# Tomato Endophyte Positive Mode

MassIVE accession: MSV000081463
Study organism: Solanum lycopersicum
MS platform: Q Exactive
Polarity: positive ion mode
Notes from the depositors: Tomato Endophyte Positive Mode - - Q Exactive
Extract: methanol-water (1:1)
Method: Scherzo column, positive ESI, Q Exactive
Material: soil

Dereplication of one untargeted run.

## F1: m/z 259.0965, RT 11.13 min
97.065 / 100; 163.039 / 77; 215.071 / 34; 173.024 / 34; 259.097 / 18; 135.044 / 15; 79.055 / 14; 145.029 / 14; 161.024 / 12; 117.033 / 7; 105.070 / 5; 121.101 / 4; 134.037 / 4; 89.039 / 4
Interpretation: The ion is C15H15O4+.
Peak formulas, by exact mass: m/z 79.055 C6H7+; m/z 89.039 C7H5+; m/z 97.065 C6H9O+; m/z 105.070 C8H9+; m/z 117.033 C8H5O+; m/z 135.044 C8H7O2+; m/z 145.029 C9H5O2+; m/z 161.024 C9H5O3+ (C6H10O lost); m/z 163.039 C9H7O3+ (C6H8O lost); m/z 215.071 C13H11O3+ (C2H4O lost); m/z 259.097 C15H15O4+ precursor

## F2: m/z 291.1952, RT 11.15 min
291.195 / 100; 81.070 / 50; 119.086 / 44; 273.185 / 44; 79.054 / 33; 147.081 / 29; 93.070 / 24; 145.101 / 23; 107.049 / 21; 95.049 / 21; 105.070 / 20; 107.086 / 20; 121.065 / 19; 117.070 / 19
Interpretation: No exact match. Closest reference: 8-[3-oxo-2-[(E)-pent-2-enyl]cyclopenten-1-yl]octanoic acid, CCC=CCC1=C(CCCCCCCC(=O)O)CCC1=O ([M+H]+ 293.2111), shifted by -2.0157 (-H2). That gives C18H26O3 ([M+H]+). Treat the relationship as a lead only.
Peak formulas, by exact mass: m/z 79.054 C6H7+; m/z 81.070 C6H9+; m/z 93.070 C7H9+; m/z 95.049 C6H7O+; m/z 105.070 C8H9+; m/z 107.049 C7H7O+; m/z 107.086 C8H11+; m/z 117.070 C9H9+; m/z 119.086 C9H11+; m/z 121.065 C8H9O+; m/z 145.101 C11H13+; m/z 147.081 C10H11O+; m/z 273.185 C18H25O2+ (H2O lost); m/z 291.195 C18H27O3+ precursor

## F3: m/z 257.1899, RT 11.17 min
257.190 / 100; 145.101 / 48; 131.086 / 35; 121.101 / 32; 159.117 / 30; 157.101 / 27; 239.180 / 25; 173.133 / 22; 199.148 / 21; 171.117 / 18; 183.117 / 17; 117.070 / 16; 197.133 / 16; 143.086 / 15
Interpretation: The ion is C18H25O+.
Peak formulas, by exact mass: m/z 117.070 C9H9+; m/z 121.101 C9H13+; m/z 131.086 C10H11+; m/z 143.086 C11H11+; m/z 145.101 C11H13+; m/z 157.101 C12H13+; m/z 159.117 C12H15+ (C6H10O lost); m/z 171.117 C13H15+ (C5H10O lost); m/z 173.133 C13H17+ (C5H8O lost); m/z 183.117 C14H15+ (C4H10O lost); m/z 197.133 C15H17+ (C3H8O lost); m/z 199.148 C15H19+ (C3H6O lost); m/z 239.180 C18H23+ (H2O lost); m/z 257.190 C18H25O+ precursor

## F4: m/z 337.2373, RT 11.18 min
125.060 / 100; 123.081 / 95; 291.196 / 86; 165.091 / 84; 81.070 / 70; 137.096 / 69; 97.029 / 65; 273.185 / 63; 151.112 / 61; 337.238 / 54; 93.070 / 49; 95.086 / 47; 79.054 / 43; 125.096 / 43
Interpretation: The ion is C20H33O4+. Likely class: Fatty Acyls.
Peak formulas, by exact mass: m/z 79.054 C6H7+; m/z 81.070 C6H9+; m/z 93.070 C7H9+; m/z 95.086 C7H11+; m/z 97.029 C5H5O2+; m/z 123.081 C8H11O+; m/z 125.060 C7H9O2+; m/z 125.096 C8H13O+; m/z 137.096 C9H13O+; m/z 151.112 C10H15O+; m/z 165.091 C10H13O2+; m/z 273.185 C18H25O2+ (C2H8O2 lost); m/z 291.196 C18H27O3+ (C2H6O lost); m/z 337.238 C20H33O4+ precursor

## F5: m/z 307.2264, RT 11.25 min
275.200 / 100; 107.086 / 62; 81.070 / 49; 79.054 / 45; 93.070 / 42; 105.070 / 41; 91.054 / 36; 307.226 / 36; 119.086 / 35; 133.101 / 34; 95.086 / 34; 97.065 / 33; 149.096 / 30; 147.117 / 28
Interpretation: The ion is C19H31O3+.
Peak formulas, by exact mass: m/z 79.054 C6H7+; m/z 81.070 C6H9+; m/z 91.054 C7H7+; m/z 93.070 C7H9+; m/z 95.086 C7H11+; m/z 97.065 C6H9O+; m/z 105.070 C8H9+; m/z 107.086 C8H11+; m/z 119.086 C9H11+; m/z 133.101 C10H13+; m/z 147.117 C11H15+; m/z 149.096 C10H13O+; m/z 275.200 C18H27O2+ (CH4O lost); m/z 307.226 C19H31O3+ precursor

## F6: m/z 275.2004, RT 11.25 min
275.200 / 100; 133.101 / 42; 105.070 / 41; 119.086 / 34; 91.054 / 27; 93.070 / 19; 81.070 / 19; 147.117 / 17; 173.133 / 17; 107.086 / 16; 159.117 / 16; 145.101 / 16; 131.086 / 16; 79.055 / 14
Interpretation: The ion is C18H27O2+.
Peak formulas, by exact mass: m/z 79.055 C6H7+; m/z 81.070 C6H9+; m/z 91.054 C7H7+; m/z 93.070 C7H9+; m/z 105.070 C8H9+; m/z 107.086 C8H11+; m/z 119.086 C9H11+; m/z 131.086 C10H11+; m/z 133.101 C10H13+; m/z 145.101 C11H13+; m/z 147.117 C11H15+; m/z 159.117 C12H15+; m/z 173.133 C13H17+; m/z 275.200 C18H27O2+ precursor

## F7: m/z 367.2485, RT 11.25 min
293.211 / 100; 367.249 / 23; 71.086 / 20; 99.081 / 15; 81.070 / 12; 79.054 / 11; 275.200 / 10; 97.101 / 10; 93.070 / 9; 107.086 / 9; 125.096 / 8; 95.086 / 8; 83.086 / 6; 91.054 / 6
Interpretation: The ion is C21H35O5+.
Peak formulas, by exact mass: m/z 71.086 C5H11+; m/z 79.054 C6H7+; m/z 81.070 C6H9+; m/z 83.086 C6H11+; m/z 91.054 C7H7+; m/z 93.070 C7H9+; m/z 95.086 C7H11+; m/z 97.101 C7H13+; m/z 99.081 C6H11O+; m/z 107.086 C8H11+; m/z 125.096 C8H13O+; m/z 275.200 C18H27O2+ (C3H8O3 lost); m/z 293.211 C18H29O3+ (C3H6O2 lost); m/z 367.249 C21H35O5+ precursor

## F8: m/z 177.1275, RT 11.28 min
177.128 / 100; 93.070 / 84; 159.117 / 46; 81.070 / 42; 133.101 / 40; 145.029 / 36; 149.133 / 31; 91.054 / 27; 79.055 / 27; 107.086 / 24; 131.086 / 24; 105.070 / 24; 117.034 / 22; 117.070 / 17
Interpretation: The ion is C12H17O+.
Peak formulas, by exact mass: m/z 79.055 C6H7+ (C6H10O lost); m/z 81.070 C6H9+ (C6H8O lost); m/z 91.054 C7H7+ (C5H10O lost); m/z 93.070 C7H9+ (C5H8O lost); m/z 105.070 C8H9+ (C4H8O lost); m/z 107.086 C8H11+ (C4H6O lost); m/z 117.070 C9H9+ (C3H8O lost); m/z 131.086 C10H11+ (C2H6O lost); m/z 133.101 C10H13+ (C2H4O lost); m/z 149.133 C11H17+ (CO lost); m/z 159.117 C12H15+ (H2O lost); m/z 177.128 C12H17O+ precursor

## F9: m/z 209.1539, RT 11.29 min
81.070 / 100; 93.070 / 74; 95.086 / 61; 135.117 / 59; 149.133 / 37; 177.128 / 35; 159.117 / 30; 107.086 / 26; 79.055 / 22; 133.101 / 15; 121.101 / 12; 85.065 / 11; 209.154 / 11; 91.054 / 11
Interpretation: The ion is C13H21O2+.
Peak formulas, by exact mass: m/z 79.055 C6H7+; m/z 81.070 C6H9+; m/z 85.065 C5H9O+; m/z 91.054 C7H7+; m/z 93.070 C7H9+; m/z 95.086 C7H11+; m/z 107.086 C8H11+; m/z 121.101 C9H13+ (C4H8O2 lost); m/z 133.101 C10H13+ (C3H8O2 lost); m/z 135.117 C10H15+ (C3H6O2 lost); m/z 149.133 C11H17+ (C2H4O2 lost); m/z 159.117 C12H15+ (CH6O2 lost); m/z 177.128 C12H17O+ (CH4O lost); m/z 209.154 C13H21O2+ precursor

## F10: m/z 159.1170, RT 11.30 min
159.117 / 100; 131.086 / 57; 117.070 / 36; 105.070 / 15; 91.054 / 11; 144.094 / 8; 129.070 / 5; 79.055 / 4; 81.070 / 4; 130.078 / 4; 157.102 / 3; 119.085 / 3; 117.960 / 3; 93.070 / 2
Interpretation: The ion is C12H15+.
Peak formulas, by exact mass: m/z 79.055 C6H7+ (C6H8 lost); m/z 81.070 C6H9+ (C6H6 lost); m/z 91.054 C7H7+ (C5H8 lost); m/z 105.070 C8H9+ (C4H6 lost); m/z 117.070 C9H9+ (C3H6 lost); m/z 119.085 C9H11+ (C3H4 lost); m/z 129.070 C10H9+ (C2H6 lost); m/z 131.086 C10H11+ (C2H4 lost); m/z 144.094 C11H12+•; m/z 159.117 C12H15+ precursor

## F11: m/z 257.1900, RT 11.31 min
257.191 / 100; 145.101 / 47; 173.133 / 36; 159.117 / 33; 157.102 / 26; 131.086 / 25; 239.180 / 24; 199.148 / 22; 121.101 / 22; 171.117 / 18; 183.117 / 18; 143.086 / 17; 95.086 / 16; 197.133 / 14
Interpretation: The ion is C18H25O+.
Peak formulas, by exact mass: m/z 95.086 C7H11+; m/z 121.101 C9H13+; m/z 131.086 C10H11+; m/z 143.086 C11H11+; m/z 145.101 C11H13+; m/z 157.102 C12H13+; m/z 159.117 C12H15+ (C6H10O lost); m/z 171.117 C13H15+ (C5H10O lost); m/z 173.133 C13H17+ (C5H8O lost); m/z 183.117 C14H15+ (C4H10O lost); m/z 197.133 C15H17+ (C3H8O lost); m/z 199.148 C15H19+ (C3H6O lost); m/z 239.180 C18H23+ (H2O lost); m/z 257.191 C18H25O+ precursor

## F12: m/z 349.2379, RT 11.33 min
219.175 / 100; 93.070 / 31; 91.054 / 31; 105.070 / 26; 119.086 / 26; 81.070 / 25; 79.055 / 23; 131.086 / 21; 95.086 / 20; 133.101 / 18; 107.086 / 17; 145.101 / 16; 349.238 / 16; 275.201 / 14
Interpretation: The ion is C21H33O4+.
Peak formulas, by exact mass: m/z 79.055 C6H7+; m/z 81.070 C6H9+; m/z 91.054 C7H7+; m/z 93.070 C7H9+; m/z 95.086 C7H11+; m/z 105.070 C8H9+; m/z 107.086 C8H11+; m/z 119.086 C9H11+; m/z 131.086 C10H11+; m/z 133.101 C10H13+; m/z 145.101 C11H13+; m/z 219.175 C15H23O+; m/z 275.201 C18H27O2+ (C3H6O2 lost); m/z 349.238 C21H33O4+ precursor

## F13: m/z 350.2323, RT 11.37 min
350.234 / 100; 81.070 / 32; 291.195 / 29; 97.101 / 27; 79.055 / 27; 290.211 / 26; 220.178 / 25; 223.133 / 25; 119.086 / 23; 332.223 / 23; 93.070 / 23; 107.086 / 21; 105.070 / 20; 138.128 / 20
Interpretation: The ion is C20H32NO4+.
Peak formulas, by exact mass: m/z 79.055 C6H7+; m/z 81.070 C6H9+; m/z 93.070 C7H9+; m/z 97.101 C7H13+; m/z 105.070 C8H9+; m/z 107.086 C8H11+; m/z 119.086 C9H11+; m/z 138.128 C9H16N+; m/z 223.133 C13H19O3+; m/z 290.211 C18H28NO2+ (C2H4O2 lost); m/z 291.195 C18H27O3+ (C2H5NO lost); m/z 332.223 C20H30NO3+ (H2O lost); m/z 350.234 C20H32NO4+ precursor

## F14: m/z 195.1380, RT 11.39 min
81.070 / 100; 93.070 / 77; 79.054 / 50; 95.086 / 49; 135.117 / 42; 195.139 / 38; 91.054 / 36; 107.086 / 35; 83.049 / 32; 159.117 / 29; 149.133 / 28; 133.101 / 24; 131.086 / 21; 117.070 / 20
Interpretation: The ion is C12H19O2+.
Peak formulas, by exact mass: m/z 79.054 C6H7+; m/z 81.070 C6H9+; m/z 83.049 C5H7O+; m/z 91.054 C7H7+; m/z 93.070 C7H9+; m/z 95.086 C7H11+; m/z 107.086 C8H11+ (C4H8O2 lost); m/z 117.070 C9H9+ (C3H10O2 lost); m/z 131.086 C10H11+ (C2H8O2 lost); m/z 133.101 C10H13+ (C2H6O2 lost); m/z 135.117 C10H15+ (C2H4O2 lost); m/z 149.133 C11H17+ (CH2O2 lost); m/z 159.117 C12H15+ (2 H2O lost); m/z 195.139 C12H19O2+ precursor

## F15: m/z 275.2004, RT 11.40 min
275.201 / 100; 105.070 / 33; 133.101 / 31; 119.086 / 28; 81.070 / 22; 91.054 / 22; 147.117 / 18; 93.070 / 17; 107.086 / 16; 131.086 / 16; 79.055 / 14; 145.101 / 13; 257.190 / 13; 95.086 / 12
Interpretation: The ion is C18H27O2+. Likely class: Fatty Acyls.
Peak formulas, by exact mass: m/z 79.055 C6H7+; m/z 81.070 C6H9+; m/z 91.054 C7H7+; m/z 93.070 C7H9+; m/z 95.086 C7H11+; m/z 105.070 C8H9+; m/z 107.086 C8H11+; m/z 119.086 C9H11+; m/z 131.086 C10H11+; m/z 133.101 C10H13+; m/z 145.101 C11H13+; m/z 147.117 C11H15+; m/z 257.190 C18H25O+ (H2O lost); m/z 275.201 C18H27O2+ precursor

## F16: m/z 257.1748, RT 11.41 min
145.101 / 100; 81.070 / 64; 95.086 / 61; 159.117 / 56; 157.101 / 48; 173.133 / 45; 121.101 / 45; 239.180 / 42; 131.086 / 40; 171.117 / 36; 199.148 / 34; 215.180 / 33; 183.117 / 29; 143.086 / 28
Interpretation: Ion C14H25O4+, likely [M+H]+ of C14H24O4; structure open.
Peak formulas, by exact mass: m/z 81.070 C6H9+; m/z 95.086 C7H11+; m/z 121.101 C9H13+; m/z 131.086 C10H11+; m/z 143.086 C11H11+; m/z 145.101 C11H13+; m/z 157.101 C12H13+; m/z 159.117 C12H15+ (C2H10O4 lost); m/z 171.117 C13H15+ (CH10O4 lost); m/z 173.133 C13H17+ (CH8O4 lost)

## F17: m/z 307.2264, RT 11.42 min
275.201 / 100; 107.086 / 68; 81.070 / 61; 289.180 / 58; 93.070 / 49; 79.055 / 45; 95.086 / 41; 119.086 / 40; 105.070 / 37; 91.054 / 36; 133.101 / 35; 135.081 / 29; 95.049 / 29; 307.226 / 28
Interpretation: The ion is C19H31O3+.
Peak formulas, by exact mass: m/z 79.055 C6H7+; m/z 81.070 C6H9+; m/z 91.054 C7H7+; m/z 93.070 C7H9+; m/z 95.049 C6H7O+; m/z 95.086 C7H11+; m/z 105.070 C8H9+; m/z 107.086 C8H11+; m/z 119.086 C9H11+; m/z 133.101 C10H13+; m/z 135.081 C9H11O+; m/z 275.201 C18H27O2+ (CH4O lost); m/z 307.226 C19H31O3+ precursor
Structure candidates for C19H30O3 [M+H]+, most likely first: CCC=CCC1C(=O)C=CC1CCCCCCCC(=O)OC: 10%; not listed: 90%

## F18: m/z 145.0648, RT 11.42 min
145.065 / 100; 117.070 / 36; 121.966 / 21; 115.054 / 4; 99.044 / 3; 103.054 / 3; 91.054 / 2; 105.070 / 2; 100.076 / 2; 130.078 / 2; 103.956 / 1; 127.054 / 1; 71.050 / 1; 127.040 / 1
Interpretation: The ion is C10H9O+.
Peak formulas, by exact mass: m/z 91.054 C7H7+ (C3H2O lost); m/z 103.054 C8H7+ (C2H2O lost); m/z 115.054 C9H7+ (CH2O lost); m/z 117.070 C9H9+ (CO lost); m/z 145.065 C10H9O+ precursor

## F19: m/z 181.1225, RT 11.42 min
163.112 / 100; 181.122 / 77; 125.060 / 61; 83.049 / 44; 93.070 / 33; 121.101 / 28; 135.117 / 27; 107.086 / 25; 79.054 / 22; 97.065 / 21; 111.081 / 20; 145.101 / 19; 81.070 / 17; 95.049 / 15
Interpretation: Ion C11H17O2+, likely [M+H]+ of C11H16O2; structure open.
Peak formulas, by exact mass: m/z 79.054 C6H7+; m/z 81.070 C6H9+; m/z 83.049 C5H7O+ (C6H10O lost); m/z 93.070 C7H9+ (C4H8O2 lost); m/z 95.049 C6H7O+ (C5H10O lost); m/z 97.065 C6H9O+ (C5H8O lost); m/z 107.086 C8H11+ (C3H6O2 lost); m/z 111.081 C7H11O+ (C4H6O lost); m/z 121.101 C9H13+ (C2H4O2 lost); m/z 125.060 C7H9O2+ (C4H8 lost); m/z 135.117 C10H15+ (CH2O2 lost); m/z 145.101 C11H13+ (2 H2O lost); m/z 163.112 C11H15O+ (H2O lost); m/z 181.122 C11H17O2+ precursor
Structure candidates for C11H16O2 [M+H]+, most likely first: 3-methyl-1-(7-oxabicyclo[2.2.1]heptan-2-yl)but-2-en-1-one, CC(C)=CC(=O)C1CC2CCC1O2: 10%; 2,2-dimethyl-5,6,7,8-tetrahydro-3H-chromen-4-one, CC1(C)CC(=O)C2=C(CCCC2)O1: 6%; CC(C)=CC(=O)CC1CCCC1=O (in silico): 3%; not listed: 81%

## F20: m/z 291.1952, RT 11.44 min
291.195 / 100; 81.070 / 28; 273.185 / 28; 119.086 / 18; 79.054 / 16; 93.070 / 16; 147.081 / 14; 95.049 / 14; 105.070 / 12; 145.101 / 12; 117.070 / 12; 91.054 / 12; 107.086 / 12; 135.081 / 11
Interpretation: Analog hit: 8-[3-oxo-2-[(E)-pent-2-enyl]cyclopenten-1-yl]octanoic acid | CCC=CCC1=C(CCCCCCCC(=O)O)CCC1=O | [M+H]+ | delta -2.0157 | -H2. Formula C18H26O3, [M+H]+. Suggests two fewer hydrogens (one more ring or double bond). Treat the relationship as a lead only.
Peak formulas, by exact mass: m/z 79.054 C6H7+; m/z 81.070 C6H9+; m/z 91.054 C7H7+; m/z 93.070 C7H9+; m/z 95.049 C6H7O+; m/z 105.070 C8H9+; m/z 107.086 C8H11+; m/z 117.070 C9H9+; m/z 119.086 C9H11+; m/z 135.081 C9H11O+; m/z 145.101 C11H13+; m/z 147.081 C10H11O+; m/z 273.185 C18H25O2+ (H2O lost); m/z 291.195 C18H27O3+ precursor

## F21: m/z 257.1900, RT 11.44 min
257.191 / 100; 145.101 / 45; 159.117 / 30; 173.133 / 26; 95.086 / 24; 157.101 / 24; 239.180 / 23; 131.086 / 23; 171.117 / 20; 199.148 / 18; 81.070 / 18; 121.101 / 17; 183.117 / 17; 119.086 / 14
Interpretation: The ion is C18H25O+. Likely class: Prenol lipids.
Peak formulas, by exact mass: m/z 81.070 C6H9+; m/z 95.086 C7H11+; m/z 119.086 C9H11+; m/z 121.101 C9H13+; m/z 131.086 C10H11+; m/z 145.101 C11H13+; m/z 157.101 C12H13+; m/z 159.117 C12H15+ (C6H10O lost); m/z 171.117 C13H15+ (C5H10O lost); m/z 173.133 C13H17+ (C5H8O lost); m/z 183.117 C14H15+ (C4H10O lost); m/z 199.148 C15H19+ (C3H6O lost); m/z 239.180 C18H23+ (H2O lost); m/z 257.191 C18H25O+ precursor

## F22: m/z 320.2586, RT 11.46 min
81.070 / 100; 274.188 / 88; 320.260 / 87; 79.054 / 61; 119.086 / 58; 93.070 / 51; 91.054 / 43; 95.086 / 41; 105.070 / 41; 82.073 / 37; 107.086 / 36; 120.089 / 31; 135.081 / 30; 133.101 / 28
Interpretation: The ion is C20H34NO2+.
Peak formulas, by exact mass: m/z 79.054 C6H7+; m/z 81.070 C6H9+; m/z 91.054 C7H7+; m/z 93.070 C7H9+; m/z 95.086 C7H11+; m/z 105.070 C8H9+; m/z 107.086 C8H11+; m/z 119.086 C9H11+; m/z 133.101 C10H13+; m/z 135.081 C9H11O+; m/z 320.260 C20H34NO2+ precursor

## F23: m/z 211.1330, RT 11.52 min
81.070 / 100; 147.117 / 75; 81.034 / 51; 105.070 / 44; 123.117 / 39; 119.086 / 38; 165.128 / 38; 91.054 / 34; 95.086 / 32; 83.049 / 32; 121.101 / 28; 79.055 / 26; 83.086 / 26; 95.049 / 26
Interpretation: The ion is C12H19O3+.
Peak formulas, by exact mass: m/z 79.055 C6H7+; m/z 81.034 C5H5O+; m/z 81.070 C6H9+; m/z 83.049 C5H7O+; m/z 83.086 C6H11+; m/z 91.054 C7H7+; m/z 95.049 C6H7O+; m/z 95.086 C7H11+; m/z 105.070 C8H9+; m/z 119.086 C9H11+ (C3H8O3 lost); m/z 121.101 C9H13+ (C3H6O3 lost); m/z 123.117 C9H15+ (C3H4O3 lost); m/z 147.117 C11H15+ (CH2O2 + H2O lost); m/z 165.128 C11H17O+ (CH2O2 lost)

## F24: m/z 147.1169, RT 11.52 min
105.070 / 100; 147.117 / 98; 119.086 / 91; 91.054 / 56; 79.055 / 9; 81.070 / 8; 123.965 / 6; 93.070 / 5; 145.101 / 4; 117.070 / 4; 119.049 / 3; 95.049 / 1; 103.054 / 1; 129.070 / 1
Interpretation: The ion is C11H15+.
Peak formulas, by exact mass: m/z 79.055 C6H7+ (C5H8 lost); m/z 81.070 C6H9+ (C5H6 lost); m/z 91.054 C7H7+ (C4H8 lost); m/z 93.070 C7H9+ (C4H6 lost); m/z 105.070 C8H9+ (C3H6 lost); m/z 119.086 C9H11+ (C2H4 lost); m/z 147.117 C11H15+ precursor

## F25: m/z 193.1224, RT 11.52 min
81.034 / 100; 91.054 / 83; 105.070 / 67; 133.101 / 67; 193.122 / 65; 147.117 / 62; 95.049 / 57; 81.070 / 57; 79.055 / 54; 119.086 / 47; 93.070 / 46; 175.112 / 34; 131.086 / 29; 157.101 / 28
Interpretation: The ion is C12H17O2+.
Peak formulas, by exact mass: m/z 79.055 C6H7+; m/z 81.034 C5H5O+; m/z 81.070 C6H9+; m/z 91.054 C7H7+; m/z 93.070 C7H9+; m/z 95.049 C6H7O+ (C6H10O lost); m/z 105.070 C8H9+ (C4H8O2 lost); m/z 119.086 C9H11+ (C3H6O2 lost); m/z 131.086 C10H11+ (C2H6O2 lost); m/z 133.101 C10H13+ (C2H4O2 lost); m/z 147.117 C11H15+ (CH2O2 lost); m/z 157.101 C12H13+ (2 H2O lost); m/z 175.112 C12H15O+ (H2O lost); m/z 193.122 C12H17O2+ precursor

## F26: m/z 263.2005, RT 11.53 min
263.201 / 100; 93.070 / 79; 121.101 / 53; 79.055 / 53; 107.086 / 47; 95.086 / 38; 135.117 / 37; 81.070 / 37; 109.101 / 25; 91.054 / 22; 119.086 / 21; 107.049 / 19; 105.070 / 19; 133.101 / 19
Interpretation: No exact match. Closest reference: FA 18:3;O ([M+H-H2O]+ 277.2162), shifted by -14.0157 (-CH2). Ion formula C17H27O2+. Treat the relationship as a lead only.
Peak formulas, by exact mass: m/z 79.055 C6H7+; m/z 81.070 C6H9+; m/z 91.054 C7H7+; m/z 93.070 C7H9+; m/z 95.086 C7H11+; m/z 105.070 C8H9+; m/z 107.049 C7H7O+; m/z 107.086 C8H11+; m/z 109.101 C8H13+; m/z 119.086 C9H11+; m/z 121.101 C9H13+; m/z 133.101 C10H13+; m/z 135.117 C10H15+; m/z 263.201 C17H27O2+ precursor

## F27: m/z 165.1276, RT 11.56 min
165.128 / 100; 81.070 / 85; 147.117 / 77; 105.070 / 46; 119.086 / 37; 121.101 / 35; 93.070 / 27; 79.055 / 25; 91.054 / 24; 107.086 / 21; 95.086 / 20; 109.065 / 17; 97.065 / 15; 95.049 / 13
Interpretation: The ion is C11H17O+.
Peak formulas, by exact mass: m/z 79.055 C6H7+ (C5H10O lost); m/z 81.070 C6H9+ (C5H8O lost); m/z 91.054 C7H7+ (C4H10O lost); m/z 93.070 C7H9+ (C4H8O lost); m/z 95.049 C6H7O+ (C5H10 lost); m/z 95.086 C7H11+ (C4H6O lost); m/z 97.065 C6H9O+ (C5H8 lost); m/z 105.070 C8H9+ (C3H8O lost); m/z 107.086 C8H11+ (C3H6O lost); m/z 109.065 C7H9O+ (C4H8 lost); m/z 119.086 C9H11+ (C2H6O lost); m/z 121.101 C9H13+ (C2H4O lost); m/z 147.117 C11H15+ (H2O lost); m/z 165.128 C11H17O+ precursor

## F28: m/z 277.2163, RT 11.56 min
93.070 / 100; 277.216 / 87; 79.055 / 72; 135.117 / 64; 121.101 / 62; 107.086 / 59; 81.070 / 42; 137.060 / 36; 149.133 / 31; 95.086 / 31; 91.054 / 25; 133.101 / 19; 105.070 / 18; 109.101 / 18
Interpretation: The ion is C18H29O2+.
Peak formulas, by exact mass: m/z 79.055 C6H7+; m/z 81.070 C6H9+; m/z 91.054 C7H7+; m/z 93.070 C7H9+; m/z 95.086 C7H11+; m/z 105.070 C8H9+; m/z 107.086 C8H11+; m/z 109.101 C8H13+; m/z 121.101 C9H13+; m/z 133.101 C10H13+; m/z 135.117 C10H15+; m/z 137.060 C8H9O2+; m/z 149.133 C11H17+; m/z 277.216 C18H29O2+ precursor

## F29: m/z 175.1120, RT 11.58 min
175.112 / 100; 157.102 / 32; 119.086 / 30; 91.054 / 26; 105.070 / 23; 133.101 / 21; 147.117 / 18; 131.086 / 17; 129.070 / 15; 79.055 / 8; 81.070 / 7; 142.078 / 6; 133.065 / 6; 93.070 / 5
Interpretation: The ion is C12H15O+. Co-elutes with F25, which gives this ion as a fragment: possibly formed in the source.
Peak formulas, by exact mass: m/z 79.055 C6H7+ (C6H8O lost); m/z 81.070 C6H9+ (C6H6O lost); m/z 91.054 C7H7+ (C5H8O lost); m/z 93.070 C7H9+ (C5H6O lost); m/z 105.070 C8H9+ (C4H6O lost); m/z 119.086 C9H11+ (C3H4O lost); m/z 129.070 C10H9+ (C2H6O lost); m/z 131.086 C10H11+ (C2H4O lost); m/z 133.065 C9H9O+ (C3H6 lost); m/z 133.101 C10H13+ (C2H2O lost); m/z 142.078 C11H10+•; m/z 147.117 C11H15+ (CO lost); m/z 157.102 C12H13+ (H2O lost); m/z 175.112 C12H15O+ precursor

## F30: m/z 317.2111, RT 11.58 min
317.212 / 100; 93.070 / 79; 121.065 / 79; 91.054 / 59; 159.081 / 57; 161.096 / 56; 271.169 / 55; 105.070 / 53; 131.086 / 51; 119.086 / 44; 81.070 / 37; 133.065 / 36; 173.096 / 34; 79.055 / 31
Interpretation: The ion is C20H29O3+.
Peak formulas, by exact mass: m/z 79.055 C6H7+; m/z 81.070 C6H9+; m/z 91.054 C7H7+; m/z 93.070 C7H9+; m/z 105.070 C8H9+; m/z 119.086 C9H11+; m/z 121.065 C8H9O+; m/z 131.086 C10H11+; m/z 133.065 C9H9O+; m/z 159.081 C11H11O+; m/z 161.096 C11H13O+; m/z 173.096 C12H13O+; m/z 271.169 C18H23O2+ (C2H6O lost); m/z 317.212 C20H29O3+ precursor

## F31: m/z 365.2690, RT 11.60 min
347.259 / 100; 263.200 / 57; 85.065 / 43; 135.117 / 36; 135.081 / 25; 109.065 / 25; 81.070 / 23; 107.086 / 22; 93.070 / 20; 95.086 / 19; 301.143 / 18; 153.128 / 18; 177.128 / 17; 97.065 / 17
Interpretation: The ion is C22H37O4+.
Peak formulas, by exact mass: m/z 81.070 C6H9+; m/z 85.065 C5H9O+; m/z 93.070 C7H9+; m/z 95.086 C7H11+; m/z 97.065 C6H9O+; m/z 107.086 C8H11+; m/z 109.065 C7H9O+; m/z 135.081 C9H11O+; m/z 135.117 C10H15+; m/z 153.128 C10H17O+; m/z 177.128 C12H17O+; m/z 263.200 C17H27O2+; m/z 347.259 C22H35O3+ (H2O lost)

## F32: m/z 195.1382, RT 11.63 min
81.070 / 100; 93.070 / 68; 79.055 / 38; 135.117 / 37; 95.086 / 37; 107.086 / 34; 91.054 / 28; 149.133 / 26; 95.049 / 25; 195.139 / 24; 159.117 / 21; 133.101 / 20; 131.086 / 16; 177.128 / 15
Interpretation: The ion is C12H19O2+. Possibly formed in the source.
Peak formulas, by exact mass: m/z 79.055 C6H7+; m/z 81.070 C6H9+; m/z 91.054 C7H7+; m/z 93.070 C7H9+; m/z 95.049 C6H7O+; m/z 95.086 C7H11+; m/z 107.086 C8H11+ (C4H8O2 lost); m/z 131.086 C10H11+ (C2H8O2 lost); m/z 133.101 C10H13+ (C2H6O2 lost); m/z 135.117 C10H15+ (C2H4O2 lost); m/z 149.133 C11H17+ (CH2O2 lost); m/z 159.117 C12H15+ (2 H2O lost); m/z 177.128 C12H17O+ (H2O lost); m/z 195.139 C12H19O2+ precursor

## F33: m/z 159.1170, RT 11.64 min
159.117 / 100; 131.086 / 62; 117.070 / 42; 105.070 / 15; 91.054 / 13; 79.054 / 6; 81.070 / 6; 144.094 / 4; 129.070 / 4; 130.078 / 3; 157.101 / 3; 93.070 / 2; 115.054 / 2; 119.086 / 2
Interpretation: The ion is C12H15+.
Peak formulas, by exact mass: m/z 79.054 C6H7+ (C6H8 lost); m/z 81.070 C6H9+ (C6H6 lost); m/z 91.054 C7H7+ (C5H8 lost); m/z 105.070 C8H9+ (C4H6 lost); m/z 117.070 C9H9+ (C3H6 lost); m/z 129.070 C10H9+ (C2H6 lost); m/z 131.086 C10H11+ (C2H4 lost); m/z 159.117 C12H15+ precursor
